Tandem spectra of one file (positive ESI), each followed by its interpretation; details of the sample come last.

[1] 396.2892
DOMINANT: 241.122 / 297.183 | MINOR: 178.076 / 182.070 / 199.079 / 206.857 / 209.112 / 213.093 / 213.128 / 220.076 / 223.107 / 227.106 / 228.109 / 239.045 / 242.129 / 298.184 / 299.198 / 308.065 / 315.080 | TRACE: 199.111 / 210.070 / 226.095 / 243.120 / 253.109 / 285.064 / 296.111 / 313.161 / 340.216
Ion formula C26H38NO2+; adduct and structure open. (p = 0.95). Eluted at 5.5 min.
Peaks:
m/z 199.111 C14H15O+
m/z 213.128 C15H17O+
m/z 227.106 C15H15O2+
m/z 241.122 C16H17O2+
m/z 297.183 C20H25O2+ (C6H13N lost)

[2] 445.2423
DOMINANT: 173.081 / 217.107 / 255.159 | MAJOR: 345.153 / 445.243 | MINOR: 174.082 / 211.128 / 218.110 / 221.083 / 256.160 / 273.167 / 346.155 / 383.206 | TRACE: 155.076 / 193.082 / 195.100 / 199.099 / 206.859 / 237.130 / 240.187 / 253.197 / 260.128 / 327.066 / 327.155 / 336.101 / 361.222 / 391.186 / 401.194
Ion formula C22H37O9+; adduct and structure open. Another ion of the same compound would help confirm this. (p = 0.92). Eluted at 5.8 min.
Peaks:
m/z 173.081 C8H13O4+
m/z 217.107 C10H17O5+
m/z 255.159 C14H23O4+
m/z 345.153 C16H25O8+
m/z 383.206 C20H31O7+ (C2H6O2 lost)
m/z 445.243 C22H37O9+ precursor

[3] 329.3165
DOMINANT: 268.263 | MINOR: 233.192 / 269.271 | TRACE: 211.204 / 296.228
Ion formula C19H41N2O2+; adduct and structure open. (p = 0.98). Eluted at 6.0 min.
Candidates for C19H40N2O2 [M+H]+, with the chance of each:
N,N-dimethyl-3-(tetradecanoylamino)propan-1-amine oxide, CCCCCCCCCCCCCC(=O)NCCC[N+](C)(C)[O-] 0.31
not listed 0.69
Peaks:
m/z 268.263 C17H34NO+ (C2H7NO lost)

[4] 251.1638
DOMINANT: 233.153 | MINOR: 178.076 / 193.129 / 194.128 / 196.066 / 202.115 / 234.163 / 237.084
Ion formula C15H23O3+; adduct and structure open. (p = 0.91). Eluted at 6.6 min.
Peaks:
m/z 233.153 C15H21O2+ (H2O lost)

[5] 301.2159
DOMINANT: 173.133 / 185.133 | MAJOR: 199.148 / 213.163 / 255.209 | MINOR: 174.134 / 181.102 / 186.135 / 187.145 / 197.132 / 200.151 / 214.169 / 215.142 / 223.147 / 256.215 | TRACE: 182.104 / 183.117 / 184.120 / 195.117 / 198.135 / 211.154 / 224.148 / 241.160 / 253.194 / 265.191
C20H29O2+; most likely C20H28O2 as [M+H]+. No structure assigned. (p = 0.97). Eluted at 7.2 min.
Candidates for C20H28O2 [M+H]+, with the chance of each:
dehydroabietic acid, CC(C)c1ccc2c(c1)CCC1C(C)(C(=O)O)CCCC21C 0.12
CC(C)c1ccc2c(c1)CC(O)C1C(C)(C=O)CCCC21C 0.04
CC(C)c1ccc2c(c1)CCC1C2(C)CCC(O)C1(C)C=O 0.04
not listed 0.80
Peaks:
m/z 173.133 C13H17+
m/z 183.117 C14H15+
m/z 185.133 C14H17+
m/z 197.132 C15H17+
m/z 199.148 C15H19+
m/z 213.163 C16H21+ (C4H8O2 lost)
m/z 215.142 C15H19O+ (C5H10O lost)
m/z 223.147 C17H19+ (C3H10O2 lost)
m/z 253.194 C19H25+ (CH4O2 lost)

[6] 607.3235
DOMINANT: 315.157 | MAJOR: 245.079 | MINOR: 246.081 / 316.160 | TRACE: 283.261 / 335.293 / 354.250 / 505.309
Ion formula C34H48NaO8+; adduct and structure open. (p = 0.97). Eluted at 7.4 min.
Peaks:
m/z 245.079 C12H14NaO4+
m/z 315.157 C17H24NaO4+

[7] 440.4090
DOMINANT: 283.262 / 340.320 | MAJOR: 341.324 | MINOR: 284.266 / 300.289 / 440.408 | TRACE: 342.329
C27H54NO3+; most likely C27H53NO3 as [M+H]+. No structure assigned. (p = 0.95). Eluted at 7.4 min.
Candidates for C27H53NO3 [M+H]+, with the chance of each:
CCCCCCCCCCCCCCCC(=O)OCCN1C(C)(C)CC(O)CC1(C)C (in silico) 0.21
not listed 0.79
Peaks:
m/z 283.262 C18H35O2+
m/z 300.289 C18H38NO2+
m/z 340.320 C21H42NO2+
m/z 440.408 C27H54NO3+ precursor

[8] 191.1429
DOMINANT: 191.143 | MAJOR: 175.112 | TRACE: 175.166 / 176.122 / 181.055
Ion formula C13H19O+; adduct and structure open. (p = 0.99). Eluted at 7.5 min.
Peaks:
m/z 175.112 C12H15O+ (CH4 lost)
m/z 191.143 C13H19O+ precursor

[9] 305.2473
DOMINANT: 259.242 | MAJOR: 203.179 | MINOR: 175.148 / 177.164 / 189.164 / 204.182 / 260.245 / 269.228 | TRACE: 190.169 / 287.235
C20H33O2+; most likely C20H32O2 as [M+H]+. No structure assigned. (p = 0.99). Eluted at 8.2 min.
Candidates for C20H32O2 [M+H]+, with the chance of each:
8(14)-Abietenic acid, CC(C)C1C=C2CCC3C(C)(C(=O)O)CCCC3(C)C2CC1 0.31
Dihydroisopimaric acid, CCC1(C)CCC2C(=CCC3C(C)(C(=O)O)CCCC23C)C1 0.09
C=CC(C)CCC1(C)C(C)CCC2C3(C)CCCC21OC3=O 0.03
not listed 0.57
Peaks:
m/z 175.148 C13H19+
m/z 177.164 C13H21+
m/z 189.164 C14H21+
m/z 203.179 C15H23+
m/z 259.242 C19H31+ (CH2O2 lost)
m/z 287.235 C20H31O+ (H2O lost)

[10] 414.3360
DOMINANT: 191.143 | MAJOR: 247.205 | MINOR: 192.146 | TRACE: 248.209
C27H44NO2+; most likely C27H40O2 as [M+NH4]+. No structure assigned. (p = 0.96). Eluted at 8.5 min.
Peaks:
m/z 191.143 C13H19O+
m/z 247.205 C17H27O+

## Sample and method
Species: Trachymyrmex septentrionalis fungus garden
Acquired on: maXis
Study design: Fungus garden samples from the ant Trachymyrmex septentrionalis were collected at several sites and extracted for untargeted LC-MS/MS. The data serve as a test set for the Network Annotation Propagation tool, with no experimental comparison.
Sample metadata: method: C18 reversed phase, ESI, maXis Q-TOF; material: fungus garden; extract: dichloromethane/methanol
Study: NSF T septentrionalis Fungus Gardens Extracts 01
